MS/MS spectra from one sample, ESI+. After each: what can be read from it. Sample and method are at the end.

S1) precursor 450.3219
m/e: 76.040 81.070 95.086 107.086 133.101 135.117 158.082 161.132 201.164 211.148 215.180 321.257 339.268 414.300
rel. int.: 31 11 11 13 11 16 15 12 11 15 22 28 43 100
ion: [C2H6NO2+] [C6H9+] [C7H11+] [C8H11+] [C10H13+] [C10H15+] [C7H12NO3+] [C12H17+] [C15H21+] [C16H19+] [C16H23+] [C24H33+] [C24H35O+] [C26H40NO3+ loss of 2 H2O]
Call: C26H43NO5, seen as [M+H]+. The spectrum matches Glycoursodeoxycholic acid, CC(CCC(=O)NCC(=O)O)C1CCC2C3C(O)CC4CC(O)CCC4(C)C3CCC12C (MSI level 2). Alternative with the same formula: glycodeoxycholic acid (CC(CCC(=O)NCC(=O)O)C1CCC2C3CCC4CC(O)CCC4(C)C3CC(O)C12C). Elutes at 10.7 min.

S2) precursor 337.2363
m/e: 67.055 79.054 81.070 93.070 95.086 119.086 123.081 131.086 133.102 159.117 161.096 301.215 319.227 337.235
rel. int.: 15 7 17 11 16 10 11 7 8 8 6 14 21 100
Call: No annotation. Elutes at 10.7 min.

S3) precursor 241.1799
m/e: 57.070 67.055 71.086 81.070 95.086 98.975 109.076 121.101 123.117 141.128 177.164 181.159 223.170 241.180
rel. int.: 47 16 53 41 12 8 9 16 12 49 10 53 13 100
ion: [C4H9+] [C5H7+] [C5H11+] [C6H9+] [C7H11+] - - [C9H13+] [C9H15+] [C9H17O+] [C13H21+ loss of CH2O2 + H2O] [C12H21O+ loss of C2H4O2] [C14H23O2+ loss of H2O] [C14H25O3+ precursor]
Call: Ion formula C14H25O3+; adduct and structure open. Elutes at 10.7 min.

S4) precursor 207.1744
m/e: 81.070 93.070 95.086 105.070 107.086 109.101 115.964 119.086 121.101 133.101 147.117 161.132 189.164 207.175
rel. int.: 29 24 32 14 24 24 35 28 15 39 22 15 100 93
ion: [C6H9+] [C7H9+] [C7H11+] [C8H9+] [C8H11+] [C8H13+ loss of C6H10O] - [C9H11+ loss of C5H12O] [C9H13+ loss of C5H10O] [C10H13+ loss of C4H10O] [C11H15+ loss of C3H8O] [C12H17+ loss of C2H6O] [C14H21+ loss of H2O] [C14H23O+ precursor]
Call: Ion formula C14H23O+; adduct and structure open. Elutes at 10.8 min.

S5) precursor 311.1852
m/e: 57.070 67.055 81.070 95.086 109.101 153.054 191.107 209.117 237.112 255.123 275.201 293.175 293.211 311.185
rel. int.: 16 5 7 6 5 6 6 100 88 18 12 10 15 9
ion: [C4H9+] [C5H7+] [C6H9+] [C7H11+] [C8H13+] [C8H9O3+] [C12H15O2+] [C12H17O3+] [C13H17O4+ loss of C4H10O] [C13H19O5+ loss of C4H8] - [C17H25O4+ loss of H2O] - [C17H27O5+ precursor]
Call: Ion formula C17H27O5+; adduct and structure open. Elutes at 10.8 min.

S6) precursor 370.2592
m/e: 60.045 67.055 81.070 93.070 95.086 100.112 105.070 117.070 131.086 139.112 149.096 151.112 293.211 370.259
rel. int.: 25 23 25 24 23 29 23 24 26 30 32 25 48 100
ion: [C2H6NO+] [C5H7+] [C6H9+] [C7H9+] [C7H11+] [C6H14N+] [C8H9+] [C9H9+] [C10H11+] [C9H15O+] [C10H13O+] [C10H15O+] [C18H29O3+ loss of C2H7NO2] [C20H36NO5+ precursor]
Call: Ion formula C20H36NO5+; adduct and structure open. Elutes at 10.8 min.

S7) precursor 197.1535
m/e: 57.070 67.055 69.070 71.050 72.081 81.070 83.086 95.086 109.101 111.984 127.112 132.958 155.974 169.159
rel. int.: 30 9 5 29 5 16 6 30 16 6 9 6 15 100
ion: [C4H9+] [C5H7+] [C5H9+] [C4H7O+] - [C6H9+] [C6H11+] [C7H11+] [C8H13+ loss of C4H8O2] - [C8H15O+ loss of C4H6O] - - [C11H21O+ loss of CO]
Call: Ion formula C12H21O2+; adduct and structure open. Elutes at 10.9 min.

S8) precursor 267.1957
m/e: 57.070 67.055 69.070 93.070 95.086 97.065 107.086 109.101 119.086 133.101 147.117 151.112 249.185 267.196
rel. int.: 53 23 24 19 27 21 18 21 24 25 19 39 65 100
ion: [C4H9+] [C5H7+] [C5H9+] [C7H9+] [C7H11+] [C6H9O+] [C8H11+] [C8H13+] [C9H11+] [C10H13+] [C11H15+] [C10H15O+] [C16H25O2+ loss of H2O] [C16H27O3+ precursor]
Call: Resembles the [M+H-2H2O]+ spectrum of FA 18:2;O3 (m/z 293.2111); the precursor differs by -C2H2. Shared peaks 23, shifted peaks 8. Ion formula C16H27O3+. The formula is firmer than the structure. Elutes at 11.0 min.

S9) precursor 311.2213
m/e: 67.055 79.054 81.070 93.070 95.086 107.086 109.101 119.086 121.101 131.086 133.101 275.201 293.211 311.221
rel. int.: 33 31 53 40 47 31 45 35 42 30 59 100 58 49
ion: [C5H7+] [C6H7+] [C6H9+] [C7H9+] [C7H11+] [C8H11+] [C8H13+] [C9H11+] [C9H13+] [C10H11+] [C10H13+] [C18H27O2+ loss of 2 H2O] [C18H29O3+ loss of H2O] [C18H31O4+ precursor]
Call: Ion formula C18H31O4+; adduct and structure open. Elutes at 11.0 min.

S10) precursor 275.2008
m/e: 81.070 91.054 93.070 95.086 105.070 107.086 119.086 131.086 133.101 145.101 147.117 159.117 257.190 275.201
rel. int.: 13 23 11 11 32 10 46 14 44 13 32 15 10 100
ion: [C6H9+] [C7H7+] [C7H9+] [C7H11+] [C8H9+] [C8H11+] [C9H11+] [C10H11+] [C10H13+] [C11H13+] [C11H15+] [C12H15+] [C18H25O+ loss of H2O] [C18H27O2+ precursor]
Call: Ion formula C18H27O2+; adduct and structure open. Likely class: Fatty Acyls. Elutes at 11.0 min.

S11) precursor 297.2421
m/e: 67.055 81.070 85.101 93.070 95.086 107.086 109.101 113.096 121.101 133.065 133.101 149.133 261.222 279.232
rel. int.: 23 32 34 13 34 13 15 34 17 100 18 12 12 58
ion: [C5H7+] [C6H9+] [C6H13+] [C7H9+] [C7H11+] [C8H11+] [C8H13+] [C7H13O+] [C9H13+] [C9H9O+] [C10H13+] [C11H17+] [C18H29O+ loss of 2 H2O] [C18H31O2+ loss of H2O]
Call: Ion formula C18H33O3+; adduct and structure open. Elutes at 11.0 min.

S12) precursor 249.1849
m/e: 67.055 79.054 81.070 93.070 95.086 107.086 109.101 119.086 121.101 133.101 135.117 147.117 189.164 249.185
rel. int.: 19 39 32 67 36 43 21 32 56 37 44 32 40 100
ion: [C5H7+] [C6H7+] [C6H9+] [C7H9+] [C7H11+] [C8H11+] [C8H13+] [C9H11+] [C9H13+] [C10H13+] [C10H15+] [C11H15+] [C14H21+ loss of C2H4O2] [C16H25O2+ precursor]
Call: Ion formula C16H25O2+; adduct and structure open. Elutes at 11.1 min.

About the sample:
Source given for the study: 818|Bacteroides thetaiotaomicron
Acquired on: Q Exactive
Run details: treatment: Beef extract; time: 72 h; medium: PSB; method: C18 reverse phase, positive mode, Q Exactive; extract: C18 SPE, methanol-water (1:1)
Project: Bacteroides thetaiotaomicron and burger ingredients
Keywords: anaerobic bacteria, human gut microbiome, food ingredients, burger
